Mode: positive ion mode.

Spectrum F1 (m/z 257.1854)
<257.1849, 100> [precursor]|<99.0913, 21> [C5H11N2+ (loss of C8H14O3)]|<211.1797, 12> [C12H23N2O+ (loss of CH2O2)]|<101.1069, 3> [C5H13N2+ (loss of C8H12O3)]|<95.0851, 2> [C7H11+ (loss of C6H14N2O3)]|<223.8908, 1>|<239.1749, 1> [C13H23N2O2+ (loss of H2O)]|<233.8965, 1>|<86.0962, 1>|<130.0858, 1>|<149.0956, 1>|<200.1636, 1>|<128.0700, 1>|<55.9344, 1>|<251.8845, 1>|<195.1010, 1>|<233.8750, 1>|<71.0489, 1>|<70.0649, 1>|<69.0696, 1>
Annotation?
The ion is C13H25N2O3+. Class: Carboxylic acids and derivatives. Estimated probability 0.97. Elutes at 4.2 min.

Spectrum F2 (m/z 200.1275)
<124.0751, 100> [C7H10NO+ (loss of C3H8O2)]|<200.1272, 90> [precursor]|<142.0856, 83> [C7H12NO2+ (loss of C3H6O)]|<146.9606, 57>|<128.9501, 39>|<153.9551, 18>|<176.9710, 17>|<55.9345, 16>|<114.0908, 14> [C6H12NO+ (loss of C4H6O2)]|<135.9447, 13>|<137.0955, 12> [C9H13O+ (loss of CH5NO2)]|<182.1161, 12> [C10H16NO2+ (loss of H2O)]|<139.1109, 10> [C9H15O+ (loss of CH3NO2)]|<158.9604, 9>|<88.9680, 9>|<154.1218, 7> [C9H16NO+ (loss of CH2O2)]|<125.9605, 7>|<146.0955, 7> [C10H12N+ (loss of 3 H2O)]|<155.1297, 7>|<90.9472, 7>|<172.0745, 7>|<165.0905, 6> [C10H13O2+ (loss of H2O + NH3)]|<109.1005, 6> [C8H13+ (loss of C2H5NO3)]|<121.1007, 5> [C9H13+ (loss of CH5NO3)]|<96.0806, 5> [C6H10N+ (loss of C4H8O3)]|<182.0719, 5>|<194.9815, 5>|<107.9497, 4>|<95.0848, 4> [C7H11+ (loss of C3H7NO3)]|<81.0693, 4> [C6H9+ (loss of C4H9NO3)]|<183.1010, 4>|<131.9738, 4>|<72.9367, 3>|<106.9783, 3>|<140.0698, 3>|<70.9574, 3>
What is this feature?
The ion is C10H18NO3+. Estimated probability 0.99. Elutes at 4.2 min.

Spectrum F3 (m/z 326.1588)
<326.1589, 100> [precursor]|<266.1373, 53> [C14H20NO4+ (loss of C2H4O2)]|<88.0389, 33> [C3H6NO2+]|<220.1322, 15> [C13H18NO2+ (loss of C3H6O4)]|<280.1528, 13> [C15H22NO4+ (loss of CH2O2)]|<248.1271, 12> [C14H18NO3+ (loss of C2H6O3)]|<80.0491, 12> [C5H6N+]|<102.0546, 10> [C4H8NO2+]|<126.0545, 10> [C6H8NO2+]|<95.0851, 10> [C7H11+]|<161.0953, 10> [C11H13O+ (loss of C5H11NO5)]|<143.1058, 8>|<202.1214, 8> [C13H16NO+ (loss of C3H8O5)]|<191.1060, 8> [C12H15O2+ (loss of C4H9NO4)]|<116.0698, 7>|<152.0697, 7> [C8H10NO2+ (loss of C8H14O4)]|<308.1483, 7> [C16H22NO5+ (loss of H2O)]|<193.1217, 6> [C12H17O2+ (loss of C4H7NO4)]|<119.0849, 5> [C9H11+]|<230.1165, 5> [C14H16NO2+ (loss of C2H8O4)]|<125.0956, 4>|<302.8537, 4>|<86.0958, 4>|<94.0645, 4> [C6H8N+]|<203.1061, 4> [C13H15O2+ (loss of C3H9NO4)]|<70.0649, 3>|<262.1426, 3> [C15H20NO3+ (loss of CH2O2 + H2O)]|<192.1006, 3> [C11H14NO2+ (loss of C5H10O4)]|<157.1009, 3> [C12H13+ (loss of C4H11NO6)]|<174.1267, 3> [C12H16N+ (loss of C4H8O6)]|<185.0956, 3> [C13H13O+ (loss of C3H11NO5)]|<145.1005, 3> [C11H13+ (loss of C5H11NO6)]|<140.0706, 2> [C7H10NO2+ (loss of C9H14O4)]|<133.1006, 2> [C10H13+ (loss of C6H11NO6)]|<141.0909, 2> [C8H13O2+ (loss of C8H11NO4)]|<84.0435, 2>
Identity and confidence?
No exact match. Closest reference: 3-Pyrrolidineacetic acid, 2-carboxy-4-[(1Z,3E,5R)-5-carboxy-1-methyl-1,3-hexadien-1-yl]-, (2S,3S,4S)-, CC(=CC=CC(C)C(=O)O)C1CNC(C(=O)O)C1CC(=O)O ([M+H]+ 312.1442), shifted by +14.0157 (+CH2). That gives C16H23NO6 ([M+H]+). Likely change: one more CH2 (methylated form or homolog). Treat the relationship as a lead only. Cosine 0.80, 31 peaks. Elutes at 4.2 min.

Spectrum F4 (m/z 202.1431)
<88.0387, 100> [C3H6NO2+ (loss of C7H14O)]|<72.0440, 46> [C3H6NO+ (loss of C7H14O2)]|<109.1006, 22> [C8H13+ (loss of C2H7NO3)]|<170.1165, 22> [C9H16NO2+ (loss of CH4O)]|<73.0473, 19>|<142.1219, 15> [C8H16NO+ (loss of C2H4O2)]|<202.1422, 12> [precursor]|<156.1374, 12> [C9H18NO+ (loss of CH2O2)]|<67.0540, 11> [C5H7+ (loss of C5H13NO3)]|<152.1060, 10> [C9H14NO+ (loss of CH6O2)]|<60.0443, 10> [C2H6NO+ (loss of C8H14O2)]|<102.0543, 10> [C4H8NO2+ (loss of C6H12O)]|<170.1358, 9>|<125.0954, 8> [C8H13O+ (loss of C2H7NO2)]|<184.1317, 8> [C10H18NO2+ (loss of H2O)]|<98.0958, 7> [C6H12N+ (loss of C4H8O3)]|<153.0899, 6> [C9H13O2+ (loss of CH7NO)]|<99.0991, 6>|<124.1115, 5> [C8H14N+ (loss of C2H6O3)]|<107.0850, 5> [C8H11+ (loss of C2H9NO3)]|<114.1271, 4>|<132.9659, 3>|<99.0798, 3>|<178.9572, 3>|<58.0650, 3>|<84.9591, 2>|<93.0694, 2>|<111.0801, 2>|<156.9746, 2>|<64.0755, 2>|<79.0537, 2>|<95.0849, 2>|<81.0693, 2>|<114.9557, 2>|<184.1683, 2>|<55.9343, 2>
What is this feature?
Ion formula probably C10H20NO3+. Estimated probability 0.83. Elutes at 4.3 min.

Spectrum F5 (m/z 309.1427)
<120.0800, 100> [C8H10N+ (loss of C7H11NO5)]|<166.0851, 59> [C9H12NO2+ (loss of C6H9NO3)]|<84.0438, 33> [C4H6NO+]|<144.0646, 15> [C6H10NO3+ (loss of C9H11NO2)]|<292.1159, 8> [C15H18NO5+ (loss of NH3)]|<186.0901, 7> [C12H12NO+ (loss of C3H9NO4)]|<309.1406, 7> [precursor]|<246.1106, 6> [C14H16NO3+ (loss of CH5NO2)]|<131.0483, 4> [C9H7O+ (loss of C6H14N2O4)]|<149.0588, 4> [C9H9O2+ (loss of C6H12N2O3)]|<116.0698, 4>
Identity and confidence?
C15H21N2O5+; most likely C15H20N2O5 as [M+H]+. No structure assigned. Class: Carboxylic acids and derivatives. Estimated probability 0.99. Elutes at 4.4 min.
Candidates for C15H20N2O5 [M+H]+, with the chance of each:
COC(=O)C(N)CCC(=O)NC(Cc1ccccc1)C(=O)O (in silico), p=16%
other, p=84%

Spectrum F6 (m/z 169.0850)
<109.0641, 100> [C7H9O+ (loss of C2H4O2)]|<111.0433, 51> [C6H7O2+ (loss of C3H6O)]|<123.0796, 31> [C8H11O+ (loss of CH2O2)]|<151.0743, 26> [C9H11O2+ (loss of H2O)]|<81.0693, 12> [C6H9+ (loss of C3H4O3)]|<107.0848, 7> [C8H11+ (loss of CH2O3)]|<95.0849, 6> [C7H11+ (loss of C2H2O3)]|<137.0589, 5> [C8H9O2+ (loss of CH4O)]|<169.0844, 5> [precursor]|<83.0485, 3>|<141.0903, 3>|<79.0536, 3>|<105.0693, 3>|<55.9344, 2>|<71.0487, 2>|<99.0434, 2>|<67.0539, 2>|<113.0591, 2>
Identity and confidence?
The ion is C9H13O3+. Estimated probability 1.00. Elutes at 4.4 min.
Candidates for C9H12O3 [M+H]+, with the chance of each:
3-methyl-2-(3-oxobutyl)-2H-furan-5-one, CC(=O)CCC1OC(=O)C=C1C, p=18%
Epoxyoxophorone, CC1(C)CC(=O)C2OC2(C)C1=O, p=4%
2-(3-oxobutyl)cyclopentane-1,3-dione, CC(=O)CCC1C(=O)CCC1=O, p=3%
CC(=O)CCC1=C(C)COC1=O (in silico), p=3%
other, p=72%

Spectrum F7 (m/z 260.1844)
<123.0796, 100> [C8H11O+ (loss of C5H15NO3)]|<225.1470, 88> [C13H21O3+ (loss of H2O + NH3)]|<99.0434, 72> [C5H7O2+ (loss of C8H19NO2)]|<107.0848, 51> [C8H11+ (loss of C5H15NO4)]|<149.0952, 49> [C10H13O+ (loss of C3H13NO3)]|<167.1056, 47> [C10H15O2+ (loss of C3H11NO2)]|<183.1368, 39> [C11H19O2+ (loss of C2H7NO2)]|<196.1319, 36> [C11H18NO2+ (loss of C2H8O2)]|<125.0953, 36> [C8H13O+ (loss of C5H13NO3)]|<109.0641, 20> [C7H9O+ (loss of C6H17NO3)]|<165.1266, 17> [C11H17O+ (loss of C2H9NO3)]|<207.1365, 14> [C13H19O2+ (loss of 2 H2O + NH3)]|<121.1003, 12> [C9H13+ (loss of C4H13NO4)]|<242.1340, 12>|<123.1160, 12> [C9H15+ (loss of C4H11NO4)]|<226.8893, 11>|<189.1267, 11> [C13H17O+ (loss of H9NO3)]|<114.0907, 10>|<71.0487, 9> [C4H7O+ (loss of C9H19NO3)]|<254.8851, 8>|<151.0743, 7>|<168.1369, 7> [C10H18NO+ (loss of C3H8O3)]|<139.1111, 7> [C9H15O+ (loss of C4H11NO3)]|<147.1162, 7> [C11H15+ (loss of C2H11NO4)]|<83.0849, 7> [C6H11+ (loss of C7H15NO4)]|<255.8801, 6>|<86.0957, 6>|<208.8767, 6>|<95.0849, 6> [C7H11+ (loss of C6H15NO4)]|<245.8914, 6>|<200.0696, 6>|<224.8971, 5>|<85.0278, 5> [C4H5O2+ (loss of C9H21NO2)]|<146.0435, 5>|<214.1419, 5> [C11H20NO3+ (loss of C2H6O)]|<87.0436, 5> [C4H7O2+ (loss of C9H19NO2)]
Annotation?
The ion is C13H26NO4+. Estimated probability 0.99. Elutes at 4.4 min.

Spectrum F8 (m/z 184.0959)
<184.0956, 100> [precursor]|<152.0696, 91> [C8H10NO2+ (loss of CH4O)]|<124.0749, 82> [C7H10NO+ (loss of C2H4O2)]|<110.0593, 40> [C6H8NO+ (loss of C3H6O2)]|<70.0648, 25> [C4H8N+ (loss of C5H6O3)]|<156.9741, 15>|<178.9555, 8>|<156.1005, 6> [C8H14NO2+ (loss of CO)]|<99.0434, 5> [C5H7O2+ (loss of C4H7NO)]|<133.9580, 5>|<81.0694, 5> [C6H9+ (loss of C3H5NO3)]|<96.0798, 4> [C6H10N+ (loss of C3H4O3)]|<126.1267, 4>|<100.0467, 4>|<124.1111, 3>|<139.0743, 3>|<148.1105, 3>|<103.9477, 3>|<138.0902, 3>|<166.0836, 3>|<71.0488, 2>|<155.9738, 2>|<177.9552, 2>|<102.9473, 2>|<106.0642, 2>|<96.0436, 2>
Annotation?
C9H14NO3+; most likely C9H13NO3 as [M+H]+. No structure assigned. Estimated probability 0.79. Elutes at 4.4 min.

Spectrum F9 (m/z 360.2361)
<360.2355, 100> [precursor]|<288.1777, 47> [C14H26NO5+ (loss of C4H8O)]|<202.1425, 44> [C10H20NO3+ (loss of C8H14O3)]|<184.1318, 32> [C10H18NO2+ (loss of C8H16O4)]|<88.0750, 30> [C4H10NO+]|<270.1684, 28> [C14H24NO4+ (loss of C4H10O2)]|<252.1575, 21>|<174.1113, 19> [C8H16NO3+ (loss of C10H18O3)]|<342.2258, 15> [C18H32NO5+ (loss of H2O)]|<234.1473, 14>|<226.1427, 12> [C12H20NO3+ (loss of C6H14O3)]|<244.1530, 10> [C12H22NO4+ (loss of C6H12O2)]|<156.1010, 10> [C8H14NO2+]|<130.0853, 9> [C6H12NO2+]|<324.2147, 6> [C18H30NO4+ (loss of 2 H2O)]|<114.0542, 6> [C5H8NO2+]|<166.1219, 6> [C10H16NO+ (loss of C8H18O5)]|<72.0803, 5> [C4H10N+]|<86.0958, 5> [C5H12N+]|<250.1782, 5> [C15H24NO2+ (loss of C3H10O4)]|<114.0906, 5> [C6H12NO+]|<206.1525, 4>|<80.0490, 4> [C5H6N+]|<228.1582, 4> [C12H22NO3+ (loss of C6H12O3)]|<210.1479, 4> [C12H20NO2+ (loss of C6H14O4)]|<224.1635, 4> [C13H22NO2+ (loss of C5H12O4)]|<211.1441, 4>|<112.0751, 4> [C6H10NO+]|<138.0905, 3> [C8H12NO+]|<98.0591, 3> [C5H8NO+]|<208.1319, 3>|<229.1546, 3>|<100.0748, 3> [C5H10NO+]|<196.1321, 3> [C11H18NO2+ (loss of C7H16O4)]|<268.1891, 3> [C15H26NO3+ (loss of C3H8O3)]|<71.0486, 3> [C4H7O+]
Which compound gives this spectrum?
C18H34NO6+; most likely C18H33NO6 as [M+H]+. No structure assigned. Estimated probability 0.91. Elutes at 4.4 min.

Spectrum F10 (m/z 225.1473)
<99.0433, 100> [C5H7O2+ (loss of C8H14O)]|<183.1368, 35> [C11H19O2+ (loss of C2H2O)]|<107.0848, 31> [C8H11+ (loss of C5H10O3)]|<167.1055, 27> [C10H15O2+ (loss of C3H6O)]|<109.0640, 21> [C7H9O+ (loss of C6H12O2)]|<123.0796, 21> [C8H11O+ (loss of C5H10O2)]|<71.0488, 16> [C4H7O+ (loss of C9H14O2)]|<123.1159, 14> [C9H15+ (loss of C4H6O3)]|<149.0951, 13> [C10H13O+ (loss of C3H8O2)]|<121.1005, 11> [C9H13+ (loss of C4H8O3)]|<225.1478, 10> [precursor]|<125.0953, 10> [C8H13O+ (loss of C5H8O2)]|<165.1263, 10> [C11H17O+ (loss of C2H4O2)]|<83.0849, 8> [C6H11+ (loss of C7H10O3)]|<85.0278, 7> [C4H5O2+ (loss of C9H16O)]|<147.1158, 5> [C11H15+ (loss of C2H6O3)]|<95.0849, 5> [C7H11+ (loss of C6H10O3)]|<139.1109, 4> [C9H15O+ (loss of C4H6O2)]|<113.0954, 4> [C7H13O+ (loss of C6H8O2)]|<55.0542, 3>|<123.0546, 3>|<207.1481, 3>|<81.0692, 3>|<189.1264, 2>|<141.1266, 2>
What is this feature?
The ion is C13H21O3+. Estimated probability 1.00. Elutes at 4.4 min.

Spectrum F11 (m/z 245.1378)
<125.0956, 100> [C8H13O+ (loss of C4H8O4)]|<97.1008, 88> [C7H13+ (loss of C5H8O5)]|<189.1114, 67> [C9H17O4+ (loss of C3H4O)]|<245.1387, 56> [precursor]|<83.0852, 31> [C6H11+ (loss of C6H10O5)]|<55.0543, 26> [C4H7+ (loss of C8H14O5)]|<148.9764, 21>|<107.0851, 20> [C8H11+ (loss of C4H10O5)]|<57.0336, 19> [C3H5O+ (loss of C9H16O4)]|<67.0541, 14> [C5H7+ (loss of C7H14O5)]|<146.9611, 12>|<135.0798, 11> [C9H11O+ (loss of C3H10O4)]|<128.9502, 9>|<221.9294, 9>|<171.1010, 9> [C9H15O3+ (loss of C3H6O2)]|<171.1202, 8>|<81.0696, 8> [C6H9+ (loss of C6H12O5)]|<79.0540, 8> [C6H7+ (loss of C6H14O5)]|<69.0333, 8> [C4H5O+ (loss of C8H16O4)]|<227.1275, 8>|<153.0904, 7> [C9H13O2+ (loss of C3H8O3)]|<55.9345, 7>|<130.9658, 6>|<232.8853, 6>|<223.8790, 6>|<70.0649, 6>|<176.9710, 6>|<143.1058, 6>|<153.9550, 5>|<90.9472, 5>|<158.9607, 5>|<69.0696, 4> [C5H9+ (loss of C7H12O5)]|<109.1007, 4> [C8H13+ (loss of C4H8O5)]|<93.0694, 4> [C7H9+ (loss of C5H12O5)]|<227.1749, 4>|<237.8767, 4>
What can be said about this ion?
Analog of Diethyl 2-methyl-3-oxosuccinate (CCOC(=O)C(=O)C(C)C(=O)OCC); mass difference +42.0470, +C3H6. That gives C12H20O5 ([M+H]+). Treat the relationship as a lead only. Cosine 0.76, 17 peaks. Elutes at 4.6 min.

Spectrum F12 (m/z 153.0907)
<93.0695, 100> [C7H9+ (loss of C2H4O2)]|<135.0799, 94> [C9H11O+ (loss of H2O)]|<95.0487, 84> [C6H7O+ (loss of C3H6O)]|<107.0851, 82> [C8H11+ (loss of CH2O2)]|<153.0901, 60> [precursor]|<69.0446, 43>|<111.0800, 26> [C7H11O+ (loss of C2H2O)]|<79.0539, 25> [C6H7+ (loss of C3H6O2)]|<125.0592, 15> [C7H9O2+ (loss of C2H4)]|<109.0643, 12> [C7H9O+ (loss of C2H4O)]|<97.0644, 11> [C6H9O+ (loss of C3H4O)]|<91.0538, 9> [C7H7+ (loss of C2H6O2)]|<55.0180, 9> [C3H3O+ (loss of C6H10O)]|<83.0487, 9> [C5H7O+ (loss of C4H6O)]|<125.0955, 9> [C8H13O+ (loss of CO)]|<67.0541, 9> [C5H7+ (loss of C4H6O2)]|<111.0436, 7> [C6H7O2+ (loss of C3H6)]|<81.0696, 7> [C6H9+ (loss of C3H4O2)]|<135.0439, 6>|<102.9478, 6>|<108.9607, 6>|<117.0692, 6> [C9H9+ (loss of 2 H2O)]|<56.9649, 5>|<136.0390, 5>|<71.0489, 5>|<109.1008, 4> [C8H13+ (loss of CO2)]|<143.0697, 4>|<105.0693, 4>|<55.0543, 4>|<107.0486, 4>|<83.0853, 4>|<69.0696, 3>|<130.0162, 3>|<146.9605, 3>|<120.9582, 3>|<125.9635, 2>
Annotation?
The ion is C9H13O2+. Estimated probability 1.00. Elutes at 4.6 min.

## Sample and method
Source given for the study: environmental samples
Preparation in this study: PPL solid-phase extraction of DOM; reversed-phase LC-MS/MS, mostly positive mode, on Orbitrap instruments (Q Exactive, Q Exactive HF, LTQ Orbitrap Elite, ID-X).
Material: algae extract
Extract: PPL solid-phase extraction
Method: laboratory 16
Dataset: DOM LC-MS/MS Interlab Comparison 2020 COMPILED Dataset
